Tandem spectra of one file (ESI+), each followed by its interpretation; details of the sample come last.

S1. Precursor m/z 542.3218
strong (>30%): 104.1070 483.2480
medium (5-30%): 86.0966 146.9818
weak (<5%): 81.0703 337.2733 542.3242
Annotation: Ion C26H50NNaO7P+, likely [M+Na]+ of C26H50NO7P; structure open. Likely class: Glycerophospholipids. It comes off at 11.3 min.
Peaks:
  m/z 542.3242 C26H50NNaO7P+ (precursor)
  m/z 483.2480 C23H41NaO7P+ loss of C3H9N
  m/z 146.9818 C2H5NaO4P+
  m/z 104.1070 C5H14NO+
  m/z 86.0966 C5H12N+

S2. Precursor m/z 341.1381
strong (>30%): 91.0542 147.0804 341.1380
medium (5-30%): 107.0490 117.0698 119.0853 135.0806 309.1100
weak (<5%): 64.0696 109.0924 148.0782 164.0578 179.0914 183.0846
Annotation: Composition C20H21O5+; not identified further. It comes off at 14.1 min.
Peaks:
  m/z 341.1380 C20H21O5+ (precursor)
  m/z 147.0804 C10H11O+ loss of C10H10O4
  m/z 135.0806 C9H11O+
  m/z 119.0853 C9H11+
  m/z 117.0698 C9H9+
  m/z 107.0490 C7H7O+
  m/z 91.0542 C7H7+

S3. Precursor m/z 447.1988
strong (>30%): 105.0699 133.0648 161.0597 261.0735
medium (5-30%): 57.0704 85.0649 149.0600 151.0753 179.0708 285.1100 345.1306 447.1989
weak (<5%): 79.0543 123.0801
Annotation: Neutral formula C22H32O8 ([M+Na]+); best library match Didrovaltrate, SMILES CC(=O)OC1CC2C(COC(=O)CC(C)C)=COC(OC(=O)CC(C)C)C2C12CO2. Class: Prenol lipids. It comes off at 12.5 min.
Peaks:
  m/z 447.1989 C22H32NaO8+ (precursor)
  m/z 345.1306 C17H22NaO6+ loss of C5H10O2
  m/z 285.1100 C15H18NaO4+ loss of C7H14O4
  m/z 261.0735 C12H14NaO5+ loss of C10H18O3
  m/z 179.0708 C10H11O3+
  m/z 161.0597 C10H9O2+
  m/z 151.0753 C9H11O2+
  m/z 149.0600 C9H9O2+
  m/z 133.0648 C9H9O+
  m/z 123.0801 C8H11O+
  m/z 105.0699 C8H9+
  m/z 85.0649 C5H9O+ (piece *C(=O)CC(C)C)
  m/z 79.0543 C6H7+
  m/z 57.0704 C4H9+ (piece *CC(C)C)

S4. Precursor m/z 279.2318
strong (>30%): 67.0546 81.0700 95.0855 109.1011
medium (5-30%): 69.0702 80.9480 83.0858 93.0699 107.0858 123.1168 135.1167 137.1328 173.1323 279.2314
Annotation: Composition C18H31O2+; not identified further. Likely class: Fatty Acyls. It comes off at 12.4 min.
Peaks:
  m/z 279.2314 C18H31O2+ (precursor)
  m/z 137.1328 C10H17+ loss of C8H14O2
  m/z 135.1167 C10H15+ loss of C8H16O2
  m/z 123.1168 C9H15+ loss of C9H16O2
  m/z 109.1011 C8H13+ loss of C10H18O2
  m/z 107.0858 C8H11+ loss of C10H20O2
  m/z 95.0855 C7H11+ loss of C11H20O2
  m/z 93.0699 C7H9+ loss of C11H22O2
  m/z 83.0858 C6H11+ loss of C12H20O2
  m/z 81.0700 C6H9+ loss of C12H22O2
  m/z 69.0702 C5H9+
  m/z 67.0546 C5H7+

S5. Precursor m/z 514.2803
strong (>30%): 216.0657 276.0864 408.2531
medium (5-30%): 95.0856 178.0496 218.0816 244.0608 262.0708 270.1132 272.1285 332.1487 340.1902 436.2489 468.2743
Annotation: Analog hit: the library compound | CC(C)=CCCC(C)=CCCC(C)=CCc1c(O)cc2c(c1O)CN(C(CCC(=O)O)C(=O)O)C2=O | [M+H]+ | delta +14.0157 | +CH2. 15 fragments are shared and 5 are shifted. Formula C29H39NO7, [M+H]+. The formula is firmer than the structure. It comes off at 12.7 min.
Peaks:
  m/z 468.2743 C28H38NO5+ loss of CH2O2
  m/z 436.2489 C27H34NO4+ loss of C2H6O3
  m/z 408.2531 C26H34NO3+ loss of C3H6O4
  m/z 340.1902 C21H26NO3+ loss of C8H14O4
  m/z 332.1487 C18H22NO5+ loss of C11H18O2
  m/z 276.0864 C14H14NO5+
  m/z 272.1285 C16H18NO3+
  m/z 270.1132 C16H16NO3+
  m/z 262.0708 C13H12NO5+
  m/z 244.0608 C13H10NO4+
  m/z 218.0816 C12H12NO3+
  m/z 216.0657 C12H10NO3+
  m/z 178.0496 C9H8NO3+
  m/z 95.0856 C7H11+

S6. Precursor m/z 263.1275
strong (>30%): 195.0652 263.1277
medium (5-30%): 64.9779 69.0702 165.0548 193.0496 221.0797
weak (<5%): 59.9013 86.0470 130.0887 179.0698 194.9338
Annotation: Composition C15H19O4+; not identified further. It comes off at 14.1 min.
Peaks:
  m/z 263.1277 C15H19O4+ (precursor)
  m/z 195.0652 C10H11O4+ loss of C5H8
  m/z 193.0496 C10H9O4+ loss of C5H10
  m/z 179.0698 C10H11O3+ loss of C5H8O
  m/z 165.0548 C9H9O3+ loss of C6H10O
  m/z 69.0702 C5H9+ loss of C10H10O4
Ranked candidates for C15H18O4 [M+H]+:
  17% 3-Deoxyzinnolide, COc1c(C)c(OCC=C(C)C)cc2c1COC2=O
  83% not listed

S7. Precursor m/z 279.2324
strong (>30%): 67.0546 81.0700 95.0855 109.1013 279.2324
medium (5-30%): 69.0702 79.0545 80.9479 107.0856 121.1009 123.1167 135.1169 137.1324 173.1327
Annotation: Composition C18H31O2+; not identified further. It comes off at 12.0 min.
Peaks:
  m/z 279.2324 C18H31O2+ (precursor)
  m/z 137.1324 C10H17+ loss of C8H14O2
  m/z 135.1169 C10H15+ loss of C8H16O2
  m/z 123.1167 C9H15+ loss of C9H16O2
  m/z 121.1009 C9H13+ loss of C9H18O2
  m/z 109.1013 C8H13+ loss of C10H18O2
  m/z 107.0856 C8H11+ loss of C10H20O2
  m/z 95.0855 C7H11+ loss of C11H20O2
  m/z 81.0700 C6H9+ loss of C12H22O2
  m/z 79.0545 C6H7+
  m/z 69.0702 C5H9+
  m/z 67.0546 C5H7+

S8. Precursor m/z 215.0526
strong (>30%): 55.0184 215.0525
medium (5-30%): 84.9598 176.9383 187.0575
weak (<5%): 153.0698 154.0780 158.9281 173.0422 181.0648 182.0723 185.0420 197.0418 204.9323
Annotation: Ion formula probably C13H11OS+. It comes off at 12.2 min.
Peaks:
  m/z 215.0525 C13H11OS+ (precursor)
  m/z 197.0418 C13H9S+ loss of H2O
  m/z 187.0575 C12H11S+ loss of CO
  m/z 173.0422 C11H9S+ loss of C2H2O
  m/z 153.0698 C12H9+ loss of CH2OS
  m/z 55.0184 C3H3O+ loss of C10H8S

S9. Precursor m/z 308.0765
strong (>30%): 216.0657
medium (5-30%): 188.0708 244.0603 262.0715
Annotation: Ion C14H14NO7+, likely [M+H]+ of C14H13NO7; structure open. It comes off at 11.5 min.
Peaks:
  m/z 262.0715 C13H12NO5+ loss of CH2O2
  m/z 244.0603 C13H10NO4+ loss of CH2O2 + H2O
  m/z 216.0657 C12H10NO3+ loss of C2H4O4
  m/z 188.0708 C11H10NO2+ loss of C3H4O5
Ranked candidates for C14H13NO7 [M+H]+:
  13% O=C(O)CCC(C(=O)O)N1Cc2cc3c(cc2C1=O)OCO3 (in silico)
  87% not listed

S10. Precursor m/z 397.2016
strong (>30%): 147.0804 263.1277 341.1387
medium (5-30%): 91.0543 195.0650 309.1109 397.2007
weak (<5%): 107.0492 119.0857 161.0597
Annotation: 3-(4-methoxyphenyl)-1-[2,4,6-trimethoxy-3-(3-methylbut-2-enyl)phenyl]prop-2-en-1-one, C24H28O5, [M+H]+, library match (level 2). SMILES COc1ccc(C=CC(=O)c2c(OC)cc(OC)c(CC=C(C)C)c2OC)cc1. Belongs to Linear 1,3-diarylpropanoids. It comes off at 14.1 min.
Peaks:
  m/z 397.2007 C24H29O5+ (precursor)
  m/z 341.1387 C20H21O5+ (piece *Cc1c(OC)cc(OC)c(C(=O)C=Cc2ccc(OC)cc2)c1OC)
  m/z 309.1109 C19H17O4+ loss of C5H12O
  m/z 263.1277 C15H19O4+ (piece *C(=O)c1c(OC)cc(OC)c(CC=C(C)C)c1OC)
  m/z 195.0650 C10H11O4+
  m/z 161.0597 C10H9O2+ (piece *C(=O)C=Cc1ccc(OC)cc1)
  m/z 147.0804 C10H11O+
  m/z 119.0857 C9H11+
  m/z 107.0492 C7H7O+ hydroxybenzyl
  m/z 91.0543 C7H7+ benzyl/tropylium

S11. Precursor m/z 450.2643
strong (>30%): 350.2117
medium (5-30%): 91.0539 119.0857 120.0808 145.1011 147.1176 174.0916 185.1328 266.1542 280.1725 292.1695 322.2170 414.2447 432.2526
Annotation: Composition C28H36NO4+; not identified further. It comes off at 12.1 min.
Peaks:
  m/z 432.2526 C28H34NO3+ loss of H2O
  m/z 350.2117 C23H28NO2+ loss of C5H8O2
  m/z 322.2170 C22H28NO+ loss of C6H8O3
  m/z 292.1695 C20H22NO+ loss of C8H14O3
  m/z 266.1542 C18H20NO+ loss of C10H16O3
  m/z 185.1328 C14H17+
  m/z 174.0916 C11H12NO+
  m/z 147.1176 C11H15+
  m/z 145.1011 C11H13+
  m/z 120.0808 C8H10N+
  m/z 119.0857 C9H11+
  m/z 91.0539 C7H7+

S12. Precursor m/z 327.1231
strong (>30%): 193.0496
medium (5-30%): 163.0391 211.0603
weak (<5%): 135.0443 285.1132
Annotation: Ion formula probably C19H19O5+. It comes off at 16.3 min.
Peaks:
  m/z 211.0603 C10H11O5+ loss of C9H8
  m/z 193.0496 C10H9O4+ loss of C9H10O
  m/z 163.0391 C9H7O3+ loss of C10H12O2

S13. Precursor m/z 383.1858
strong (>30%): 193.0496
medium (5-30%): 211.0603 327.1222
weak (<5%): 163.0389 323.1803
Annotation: Composition C23H27O5+; not identified further. It comes off at 16.3 min.
Peaks:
  m/z 327.1222 C19H19O5+ loss of C4H8
  m/z 211.0603 C10H11O5+ loss of C13H16
  m/z 193.0496 C10H9O4+ loss of C13H18O
  m/z 163.0389 C9H7O3+

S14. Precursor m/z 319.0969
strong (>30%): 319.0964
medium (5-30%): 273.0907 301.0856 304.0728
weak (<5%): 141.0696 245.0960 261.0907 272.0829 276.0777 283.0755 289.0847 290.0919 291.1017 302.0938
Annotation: Composition C20H15O4+; not identified further. It comes off at 11.4 min.
Peaks:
  m/z 319.0964 C20H15O4+ (precursor)
  m/z 304.0728 C19H12O4+•
  m/z 301.0856 C20H13O3+ loss of H2O
  m/z 291.1017 C19H15O3+ loss of CO
  m/z 283.0755 C20H11O2+ loss of 2 H2O
  m/z 276.0777 C18H12O3+•
  m/z 273.0907 C19H13O2+ loss of CH2O2
  m/z 261.0907 C18H13O2+ loss of C2H2O2
  m/z 245.0960 C18H13O+ loss of C2H2O3
  m/z 141.0696 C11H9+ loss of C9H6O4

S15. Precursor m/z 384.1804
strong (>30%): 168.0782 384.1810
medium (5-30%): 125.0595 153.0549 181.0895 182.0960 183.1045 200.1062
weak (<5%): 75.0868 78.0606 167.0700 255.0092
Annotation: Ion formula probably C22H26NO5+. It comes off at 12.3 min.
Peaks:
  m/z 384.1810 C22H26NO5+ (precursor)
  m/z 200.1062 C13H14NO+ loss of C9H12O4
  m/z 182.0960 C13H12N+
  m/z 168.0782 C9H12O3+•
  m/z 167.0700 C9H11O3+
  m/z 153.0549 C8H9O3+
  m/z 125.0595 C7H9O2+

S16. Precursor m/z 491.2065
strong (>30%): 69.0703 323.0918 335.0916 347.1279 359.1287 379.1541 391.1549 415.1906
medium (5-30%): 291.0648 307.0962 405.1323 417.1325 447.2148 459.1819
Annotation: Ion formula probably C29H31O7+. It comes off at 12.3 min.
Peaks:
  m/z 459.1819 C28H27O6+ loss of CH4O
  m/z 417.1325 C25H21O6+ loss of C4H10O
  m/z 415.1906 C27H27O4+ loss of C2H4O3
  m/z 405.1323 C24H21O6+ loss of C5H10O
  m/z 391.1549 C24H23O5+ loss of C5H8O2
  m/z 379.1541 C23H23O5+ loss of C6H8O2
  m/z 359.1287 C23H19O4+ loss of C6H12O3
  m/z 347.1279 C22H19O4+ loss of C7H12O3
  m/z 335.0916 C20H15O5+ loss of C9H16O2
  m/z 323.0918 C19H15O5+ loss of C10H16O2
  m/z 307.0962 C19H15O4+ loss of C10H16O3
  m/z 291.0648 C18H11O4+
  m/z 69.0703 C5H9+

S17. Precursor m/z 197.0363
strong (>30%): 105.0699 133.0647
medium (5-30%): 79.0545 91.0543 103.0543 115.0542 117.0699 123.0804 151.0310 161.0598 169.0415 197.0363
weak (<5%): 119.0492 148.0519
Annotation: Composition C10H10ClO2+; not identified further. It comes off at 12.5 min.
Peaks:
  m/z 197.0363 C10H10ClO2+ (precursor)
  m/z 169.0415 C9H10ClO+ loss of CO
  m/z 161.0598 C10H9O2+ loss of HCl
  m/z 151.0310 C9H8Cl+ loss of CH2O2
  m/z 133.0647 C9H9O+ loss of CHClO
  m/z 119.0492 C8H7O+ loss of C2H3ClO
  m/z 117.0699 C9H9+ loss of CHClO2
  m/z 115.0542 C9H7+ loss of CH3ClO2
  m/z 105.0699 C8H9+ loss of C2HClO2
  m/z 103.0543 C8H7+ loss of C2H3ClO2
  m/z 91.0543 C7H7+ loss of C3H3ClO2
  m/z 79.0545 C6H7+ loss of C4H3ClO2

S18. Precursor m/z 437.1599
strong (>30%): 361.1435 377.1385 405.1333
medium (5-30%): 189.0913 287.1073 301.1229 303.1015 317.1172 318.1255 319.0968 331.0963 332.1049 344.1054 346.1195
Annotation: Composition C25H25O7+; not identified further. It comes off at 11.0 min.
Peaks:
  m/z 405.1333 C24H21O6+ loss of CH4O
  m/z 377.1385 C23H21O5+ loss of C2H4O2
  m/z 361.1435 C23H21O4+ loss of C2H4O3
  m/z 346.1195 C22H18O4+•
  m/z 344.1054 C22H16O4+•
  m/z 332.1049 C21H16O4+•
  m/z 331.0963 C21H15O4+ loss of C4H10O3
  m/z 319.0968 C20H15O4+ loss of C5H10O3
  m/z 318.1255 C21H18O3+•
  m/z 317.1172 C21H17O3+ loss of C4H8O4
  m/z 303.1015 C20H15O3+ loss of C5H10O4
  m/z 301.1229 C21H17O2+ loss of C4H8O5
  m/z 287.1073 C20H15O2+ loss of C5H10O5
  m/z 189.0913 C12H13O2+
Ranked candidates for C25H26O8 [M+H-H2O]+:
  22% CC=C(C)c1cc(OC)c(C)c2c1Oc1c(COC)c(O)cc(C(C)=CC(=O)O)c1C(=O)O2
  78% not listed

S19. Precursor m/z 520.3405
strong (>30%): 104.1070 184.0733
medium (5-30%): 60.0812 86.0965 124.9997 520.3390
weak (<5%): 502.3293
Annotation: Lipid: LPC 18:2 (C26H50NO7P, [M+H]+). It comes off at 11.3 min.
Peaks:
  m/z 520.3390 C26H51NO7P+ (precursor)
  m/z 184.0733 C5H15NO4P+
  m/z 124.9997 C2H6O4P+
  m/z 104.1070 C5H14NO+
  m/z 86.0965 C5H12N+
  m/z 60.0812 C3H10N+

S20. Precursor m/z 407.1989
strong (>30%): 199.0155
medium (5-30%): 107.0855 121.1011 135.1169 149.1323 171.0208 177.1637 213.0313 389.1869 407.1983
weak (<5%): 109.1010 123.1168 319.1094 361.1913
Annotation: [M+H]+, C23H31ClO4, CC(=CCc1c(O)c(Cl)c(C)c(C=O)c1O)CCC1(C)C(C)CCC(=O)C1C, Ilicicolin C [level 2]. Class: Organic oxygen compounds > Organooxygen compounds. It comes off at 14.7 min.
Peaks:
  m/z 407.1983 C23H32ClO4+ (precursor)
  m/z 389.1869 C23H30ClO3+ loss of H2O
  m/z 319.1094 C18H20ClO3+ loss of C5H12O
  m/z 213.0313 C10H10ClO3+ loss of C13H22O
  m/z 199.0155 C9H8ClO3+ (piece *Cc1c(O)c(Cl)c(C)c(C=O)c1O)
  m/z 177.1637 C13H21+
  m/z 171.0208 C8H8ClO2+
  m/z 149.1323 C11H17+
  m/z 135.1169 C10H15+
  m/z 123.1168 C9H15+
  m/z 121.1011 C9H13+
  m/z 109.1010 C8H13+
  m/z 107.0855 C8H11+

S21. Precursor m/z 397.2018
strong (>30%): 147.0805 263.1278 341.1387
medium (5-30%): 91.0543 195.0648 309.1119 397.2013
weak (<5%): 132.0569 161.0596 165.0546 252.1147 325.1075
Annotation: Neutral formula C24H28O5 ([M+H]+); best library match 3-(4-methoxyphenyl)-1-[2,4,6-trimethoxy-3-(3-methylbut-2-enyl)phenyl]prop-2-en-1-one, SMILES COc1ccc(C=CC(=O)c2c(OC)cc(OC)c(CC=C(C)C)c2OC)cc1. It comes off at 14.6 min.
Peaks:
  m/z 397.2013 C24H29O5+ (precursor)
  m/z 341.1387 C20H21O5+ (piece *Cc1c(OC)cc(OC)c(C(=O)C=Cc2ccc(OC)cc2)c1OC)
  m/z 325.1075 C19H17O5+ loss of C5H12
  m/z 309.1119 C19H17O4+ loss of C5H12O
  m/z 263.1278 C15H19O4+ (piece *C(=O)c1c(OC)cc(OC)c(CC=C(C)C)c1OC)
  m/z 195.0648 C10H11O4+
  m/z 165.0546 C9H9O3+
  m/z 161.0596 C10H9O2+ (piece *C(=O)C=Cc1ccc(OC)cc1)
  m/z 147.0805 C10H11O+
  m/z 91.0543 C7H7+ benzyl/tropylium

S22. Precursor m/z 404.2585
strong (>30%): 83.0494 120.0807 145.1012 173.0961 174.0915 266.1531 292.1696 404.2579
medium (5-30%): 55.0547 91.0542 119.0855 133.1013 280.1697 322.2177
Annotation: Composition C27H34NO2+; not identified further. It comes off at 13.0 min.
Peaks:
  m/z 404.2579 C27H34NO2+ (precursor)
  m/z 322.2177 C22H28NO+ loss of C5H6O
  m/z 292.1696 C20H22NO+ loss of C7H12O
  m/z 280.1697 C19H22NO+ loss of C8H12O
  m/z 266.1531 C18H20NO+ loss of C9H14O
  m/z 174.0915 C11H12NO+
  m/z 173.0961 C12H13O+
  m/z 145.1012 C11H13+
  m/z 133.1013 C10H13+
  m/z 120.0807 C8H10N+
  m/z 119.0855 C9H11+
  m/z 91.0542 C7H7+
  m/z 83.0494 C5H7O+
  m/z 55.0547 C4H7+

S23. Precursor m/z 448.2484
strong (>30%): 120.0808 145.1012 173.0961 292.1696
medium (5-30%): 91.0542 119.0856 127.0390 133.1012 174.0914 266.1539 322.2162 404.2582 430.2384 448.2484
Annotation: Composition C28H34NO4+; not identified further. It comes off at 12.9 min.
Peaks:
  m/z 448.2484 C28H34NO4+ (precursor)
  m/z 430.2384 C28H32NO3+ loss of H2O
  m/z 404.2582 C27H34NO2+ loss of CO2
  m/z 322.2162 C22H28NO+ loss of C6H6O3
  m/z 292.1696 C20H22NO+ loss of C8H12O3
  m/z 266.1539 C18H20NO+ loss of C10H14O3
  m/z 174.0914 C11H12NO+
  m/z 173.0961 C12H13O+
  m/z 145.1012 C11H13+
  m/z 133.1012 C10H13+
  m/z 127.0390 C6H7O3+
  m/z 120.0808 C8H10N+
  m/z 119.0856 C9H11+
  m/z 91.0542 C7H7+

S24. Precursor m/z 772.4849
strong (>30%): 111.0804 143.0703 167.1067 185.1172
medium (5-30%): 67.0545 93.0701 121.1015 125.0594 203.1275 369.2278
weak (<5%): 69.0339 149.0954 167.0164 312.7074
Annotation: Ion C40H70NO13+, likely [M+NH4]+ of C40H66O13; structure open. Likely class: Carboxylic acids and derivatives. It comes off at 14.0 min.
Peaks:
  m/z 369.2278 C20H33O6+
  m/z 203.1275 C10H19O4+
  m/z 185.1172 C10H17O3+
  m/z 167.1067 C10H15O2+
  m/z 149.0954 C10H13O+
  m/z 143.0703 C7H11O3+
  m/z 125.0594 C7H9O2+
  m/z 121.1015 C9H13+
  m/z 111.0804 C7H11O+
  m/z 93.0701 C7H9+
  m/z 69.0339 C4H5O+
  m/z 67.0545 C5H7+
Ranked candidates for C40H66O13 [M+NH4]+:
  16% CC(O)CC1CCC(C(C)C(=O)OC(C)CC2CCC(C(C)C(=O)OC(C)CC3CCC(C(C)C(=O)OC(C)CC4CCC(C(C)C(=O)O)O4)O3)O2)O1 (in silico)
  84% not listed

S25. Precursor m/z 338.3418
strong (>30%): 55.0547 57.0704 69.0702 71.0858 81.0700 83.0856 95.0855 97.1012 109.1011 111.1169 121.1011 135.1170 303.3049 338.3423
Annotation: Lipid FA 22:1 amide (C22H43NO, [M+H]+), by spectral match. It comes off at 18.2 min.
Peaks:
  m/z 338.3423 C22H44NO+ (precursor)
  m/z 303.3049 C22H39+ loss of H2O + NH3
  m/z 135.1170 C10H15+
  m/z 121.1011 C9H13+
  m/z 111.1169 C8H15+
  m/z 109.1011 C8H13+
  m/z 97.1012 C7H13+
  m/z 95.0855 C7H11+
  m/z 83.0856 C6H11+
  m/z 81.0700 C6H9+
  m/z 71.0858 C5H11+
  m/z 69.0702 C5H9+
  m/z 57.0704 C4H9+
  m/z 55.0547 C4H7+

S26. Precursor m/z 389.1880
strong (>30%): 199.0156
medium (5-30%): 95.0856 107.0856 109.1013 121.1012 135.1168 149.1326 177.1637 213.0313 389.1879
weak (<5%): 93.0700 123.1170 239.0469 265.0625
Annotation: Composition C23H30ClO3+; not identified further. Likely class: Prenol lipids. It comes off at 14.7 min.
Peaks:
  m/z 389.1879 C23H30ClO3+ (precursor)
  m/z 213.0313 C10H10ClO3+ loss of C13H20
  m/z 199.0156 C9H8ClO3+ loss of C14H22
  m/z 177.1637 C13H21+
  m/z 149.1326 C11H17+
  m/z 135.1168 C10H15+
  m/z 121.1012 C9H13+
  m/z 109.1013 C8H13+
  m/z 107.0856 C8H11+
  m/z 95.0856 C7H11+

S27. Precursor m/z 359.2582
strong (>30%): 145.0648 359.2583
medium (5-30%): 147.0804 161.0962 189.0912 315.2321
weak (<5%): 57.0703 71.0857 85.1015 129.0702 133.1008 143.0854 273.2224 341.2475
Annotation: Composition C23H35O3+; not identified further. It comes off at 12.4 min.
Peaks:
  m/z 359.2583 C23H35O3+ (precursor)
  m/z 341.2475 C23H33O2+ loss of H2O
  m/z 315.2321 C21H31O2+ loss of C2H4O
  m/z 273.2224 C19H29O+ loss of C4H6O2
  m/z 189.0912 C12H13O2+ loss of C11H22O
  m/z 161.0962 C11H13O+ loss of C12H22O2
  m/z 147.0804 C10H11O+
  m/z 145.0648 C10H9O+
  m/z 143.0854 C11H11+
  m/z 133.1008 C10H13+
  m/z 129.0702 C10H9+
  m/z 85.1015 C6H13+
  m/z 71.0857 C5H11+
  m/z 57.0703 C4H9+

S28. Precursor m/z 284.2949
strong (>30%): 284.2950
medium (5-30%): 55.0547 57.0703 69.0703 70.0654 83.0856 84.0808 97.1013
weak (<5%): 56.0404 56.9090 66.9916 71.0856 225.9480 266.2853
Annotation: Ion C18H38NO+, likely [M+H]+ of C18H37NO; structure open. It comes off at 18.2 min.
Peaks:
  m/z 284.2950 C18H38NO+ (precursor)
  m/z 266.2853 C18H36N+ loss of H2O
  m/z 97.1013 C7H13+ loss of C11H25NO
  m/z 84.0808 C5H10N+
  m/z 83.0856 C6H11+
  m/z 71.0856 C5H11+
  m/z 70.0654 C4H8N+
  m/z 69.0703 C5H9+
  m/z 57.0703 C4H9+
  m/z 55.0547 C4H7+
Ranked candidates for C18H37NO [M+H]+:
  18% N-octadecylidenehydroxylamine, CCCCCCCCCCCCCCCCCC=NO
  82% not listed

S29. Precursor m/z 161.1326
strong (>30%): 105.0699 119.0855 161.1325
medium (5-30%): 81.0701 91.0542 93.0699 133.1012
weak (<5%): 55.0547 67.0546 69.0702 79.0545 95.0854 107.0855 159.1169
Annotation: Composition C12H17+; not identified further. It comes off at 14.9 min.
Peaks:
  m/z 161.1325 C12H17+ (precursor)
  m/z 133.1012 C10H13+ loss of C2H4
  m/z 119.0855 C9H11+ loss of C3H6
  m/z 107.0855 C8H11+ loss of C4H6
  m/z 105.0699 C8H9+ loss of C4H8
  m/z 95.0854 C7H11+ loss of C5H6
  m/z 93.0699 C7H9+ loss of C5H8
  m/z 91.0542 C7H7+ loss of C5H10
  m/z 81.0701 C6H9+ loss of C6H8
  m/z 69.0702 C5H9+ loss of C7H8
  m/z 67.0546 C5H7+ loss of C7H10
  m/z 55.0547 C4H7+ loss of C8H10

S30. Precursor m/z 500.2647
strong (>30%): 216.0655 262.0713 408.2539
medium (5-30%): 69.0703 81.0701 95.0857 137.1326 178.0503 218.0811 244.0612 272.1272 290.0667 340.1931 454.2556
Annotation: [M+H]+ of C28H37NO7; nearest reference CC(C)=CCCC(C)=CCCC(C)=CCc1c(O)cc2c(c1O)CN(C(CCC(=O)O)C(=O)O)C2=O, or a close isomer. (Carboxylic acids and derivatives). It comes off at 11.4 min.
Peaks:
  m/z 408.2539 C26H34NO3+ loss of C2H4O4
  m/z 290.0667 C14H12NO6+
  m/z 272.1272 C16H18NO3+
  m/z 262.0713 C13H12NO5+
  m/z 244.0612 C13H10NO4+
  m/z 218.0811 C12H12NO3+
  m/z 216.0655 C12H10NO3+
  m/z 178.0503 C9H8NO3+
  m/z 137.1326 C10H17+
  m/z 95.0857 C7H11+
  m/z 81.0701 C6H9+
  m/z 69.0703 C5H9+

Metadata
MS platform: Q Exactive
Preparation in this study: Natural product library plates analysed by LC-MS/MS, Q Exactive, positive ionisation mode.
Material: natural product library plate
Method: Q Exactive, positive mode
Study: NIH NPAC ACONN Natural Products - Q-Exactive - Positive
Keywords: Natural Products
